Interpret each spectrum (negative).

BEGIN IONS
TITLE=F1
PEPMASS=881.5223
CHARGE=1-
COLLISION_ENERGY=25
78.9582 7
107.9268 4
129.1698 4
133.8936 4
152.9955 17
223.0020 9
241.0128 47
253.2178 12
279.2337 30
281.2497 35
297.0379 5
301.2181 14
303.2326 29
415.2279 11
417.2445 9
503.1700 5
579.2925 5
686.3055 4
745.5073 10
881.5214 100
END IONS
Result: Lipid: PI 38:6 (C47H79O13P, [M-H]-). Only the total of carbons and double bonds is known. Elutes at 463 s.
Peak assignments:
- 152.9955: C3H6O5P-
- 223.0020: C6H8O7P-
- 241.0128: C6H10O8P-
- 253.2178: C16H29O2-
- 279.2337: C18H31O2-
- 281.2497: C18H33O2-
- 301.2181: C20H29O2-
- 417.2445: C28H33O3-
- 503.1700: C22H32O11P-
- 881.5214: C47H78O13P- precursor

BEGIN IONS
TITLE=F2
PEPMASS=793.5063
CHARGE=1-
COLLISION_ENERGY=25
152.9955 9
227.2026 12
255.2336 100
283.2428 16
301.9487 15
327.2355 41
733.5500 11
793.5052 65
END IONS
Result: PG 16:0_22:6, C44H75O10P, [M-H]-; phosphatidylglycerol (or its isomer BMP) by its class-specific fragments. Elutes at 463 s.
Peak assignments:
- 152.9955: C3H6O5P-
- 227.2026: C14H27O2-
- 255.2336: C16H31O2-
- 793.5052: C44H74O10P- precursor

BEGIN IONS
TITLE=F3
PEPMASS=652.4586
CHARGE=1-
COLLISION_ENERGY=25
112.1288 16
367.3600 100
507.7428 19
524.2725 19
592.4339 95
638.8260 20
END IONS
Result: lysophosphatidylcholine; LPC 24:0; C32H66NO7P; [M+HCOO]-. The spectrum gives chain length, not branching or attachment site. Elutes at 464 s.
Peak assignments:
- 367.3600: C24H47O2-

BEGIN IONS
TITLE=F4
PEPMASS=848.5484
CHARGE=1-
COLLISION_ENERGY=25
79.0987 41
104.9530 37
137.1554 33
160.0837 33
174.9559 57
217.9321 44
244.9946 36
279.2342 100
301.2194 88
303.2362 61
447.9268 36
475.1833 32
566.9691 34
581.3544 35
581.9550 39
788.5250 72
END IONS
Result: Fragments are those of a phosphatidylcholine. Mass fits PC 18:2_20:5, C46H78NO8P, as [M+HCOO]-. Elutes at 465 s.
Peak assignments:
- 279.2342: C18H31O2-
- 788.5250: C45H75NO8P- (C2H4O2 lost)

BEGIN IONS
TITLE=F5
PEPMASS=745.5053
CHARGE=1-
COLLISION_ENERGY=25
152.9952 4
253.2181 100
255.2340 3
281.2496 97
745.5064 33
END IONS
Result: [M-H]- of PG 16:1_18:1, C40H75O10P (rule-based lipid annotation). Elutes at 466 s.
Peak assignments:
- 253.2181: C16H29O2-
- 281.2496: C18H33O2-
- 745.5064: C40H74O10P- precursor

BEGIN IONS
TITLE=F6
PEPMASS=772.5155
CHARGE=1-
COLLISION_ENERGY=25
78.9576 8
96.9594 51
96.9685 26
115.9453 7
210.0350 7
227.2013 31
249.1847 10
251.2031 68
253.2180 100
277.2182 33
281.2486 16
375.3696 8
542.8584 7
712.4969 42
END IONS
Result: PC 32:3, C40H74NO8P, [M+HCOO]-; phosphatidylcholine by its class-specific fragments. Elutes at 467 s.
Peak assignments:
- 251.2031: C16H27O2-
- 253.2180: C16H29O2-
- 277.2182: C18H29O2-
- 281.2486: C18H33O2-

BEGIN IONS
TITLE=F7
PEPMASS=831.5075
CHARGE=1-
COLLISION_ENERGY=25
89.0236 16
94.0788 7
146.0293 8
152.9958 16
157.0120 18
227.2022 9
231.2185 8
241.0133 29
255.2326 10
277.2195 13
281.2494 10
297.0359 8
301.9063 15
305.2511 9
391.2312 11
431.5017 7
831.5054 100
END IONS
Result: phosphatidylinositol; PI 34:3; C43H77O13P; [M-H]-. Elutes at 468 s.
Peak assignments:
- 152.9958: C3H6O5P-
- 227.2022: C14H27O2-
- 241.0133: C6H10O8P-
- 281.2494: C18H33O2-
- 831.5054: C43H76O13P- precursor

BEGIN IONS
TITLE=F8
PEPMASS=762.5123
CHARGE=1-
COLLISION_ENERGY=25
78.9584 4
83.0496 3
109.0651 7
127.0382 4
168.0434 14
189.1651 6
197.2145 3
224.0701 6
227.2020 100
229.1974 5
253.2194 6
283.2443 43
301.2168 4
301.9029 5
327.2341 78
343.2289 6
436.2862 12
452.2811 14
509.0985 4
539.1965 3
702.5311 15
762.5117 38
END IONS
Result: Ion C43H73NO8P-, likely [M-H]- of C43H74NO8P; structure open. Class: Glycerophospholipids. Elutes at 469 s.
Peak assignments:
- 78.9584: O3P-
- 168.0434: C4H11NO4P-
- 189.1651: C14H21-
- 224.0701: C7H15NO5P-
- 227.2020: C14H27O2-
- 229.1974: C17H25-
- 283.2443: C21H31-
- 327.2341: C22H31O2-
- 343.2289: C22H31O3-
- 436.2862: C28H38NO3-
- 452.2811: C28H38NO4-
- 762.5117: C43H73NO8P- precursor
Structure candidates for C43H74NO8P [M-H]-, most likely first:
- CCC=CCC=CCC=CCC=CCC=CCC=CCCC(=O)OC(COC(=O)CCCCCCCCCCCCC)COP(=O)(O)OCCN(C)C: 17%
- CCC=CCC=CCC=CCC=CCC=CCC=CCCC(=O)OCC(COP(=O)(O)OCCN(C)C)OC(=O)CCCCCCCCCCCCC: 15%
- none of these: 68%

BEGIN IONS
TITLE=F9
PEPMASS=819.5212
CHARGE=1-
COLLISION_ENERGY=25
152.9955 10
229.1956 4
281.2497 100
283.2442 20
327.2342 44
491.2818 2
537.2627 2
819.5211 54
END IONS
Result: Fragments are those of a phosphatidylglycerol (or its isomer BMP). Mass fits PG 18:1_22:6, C46H77O10P, as [M-H]-. Chain lengths come from the fragments; sn-positions and double-bond positions are open. Elutes at 469 s.
Peak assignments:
- 152.9955: C3H6O5P-
- 281.2497: C18H33O2-
- 283.2442: C21H31-
- 327.2342: C22H31O2-
- 819.5211: C46H76O10P- precursor

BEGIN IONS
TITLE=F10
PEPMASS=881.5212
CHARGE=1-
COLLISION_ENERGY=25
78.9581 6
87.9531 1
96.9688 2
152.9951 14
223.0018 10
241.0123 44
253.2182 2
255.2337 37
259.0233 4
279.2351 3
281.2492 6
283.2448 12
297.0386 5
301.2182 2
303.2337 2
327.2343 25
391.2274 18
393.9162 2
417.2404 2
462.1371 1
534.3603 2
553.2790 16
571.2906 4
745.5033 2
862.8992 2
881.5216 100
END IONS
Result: Fragments are those of a phosphatidylinositol. Mass fits PI 16:0_22:6, C47H79O13P, as [M-H]-. Double-bond positions are not determined. Elutes at 470 s.
Peak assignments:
- 223.0018: C6H8O7P-
- 241.0123: C6H10O8P-
- 253.2182: C16H29O2-
- 255.2337: C16H31O2-
- 259.0233: C6H12O9P-
- 281.2492: C18H33O2-
- 283.2448: C21H31-
- 297.0386: C9H14O9P-
- 301.2182: C20H29O2-
- 303.2337: C20H31O2-
- 327.2343: C22H31O2-
- 391.2274: C19H36O6P-
- 553.2790: C25H46O11P-
- 571.2906: C25H48O12P-
- 745.5033: C40H74O10P-
- 881.5216: C47H78O13P- precursor

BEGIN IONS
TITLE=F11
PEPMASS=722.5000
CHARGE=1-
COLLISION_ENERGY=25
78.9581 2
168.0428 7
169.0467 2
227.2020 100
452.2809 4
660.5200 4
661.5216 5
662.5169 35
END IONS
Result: Ion formula C37H73NO10P-; adduct and structure open. Class: Glycerophospholipids. Elutes at 470 s.
Peak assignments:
- 168.0428: C4H11NO4P-
- 227.2020: C14H27O2-

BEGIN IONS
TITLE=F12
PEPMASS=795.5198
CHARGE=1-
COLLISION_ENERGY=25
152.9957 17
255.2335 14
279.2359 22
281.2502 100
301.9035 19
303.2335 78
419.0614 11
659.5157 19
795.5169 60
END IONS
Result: Level 3: PG 18:1_20:4 | C44H77O10P | [M-H]-. Double-bond positions are not determined. Elutes at 472 s.
Peak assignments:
- 152.9957: C3H6O5P-
- 255.2335: C16H31O2-
- 281.2502: C18H33O2-
- 303.2335: C20H31O2-
- 795.5169: C44H76O10P- precursor

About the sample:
Sample origin: Homo sapiens
MS platform: ABI Sciex 6600 TripleTOF
Material: Cultured cells
Strain: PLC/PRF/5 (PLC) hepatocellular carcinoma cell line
Genotype: circLARP2 knockout
This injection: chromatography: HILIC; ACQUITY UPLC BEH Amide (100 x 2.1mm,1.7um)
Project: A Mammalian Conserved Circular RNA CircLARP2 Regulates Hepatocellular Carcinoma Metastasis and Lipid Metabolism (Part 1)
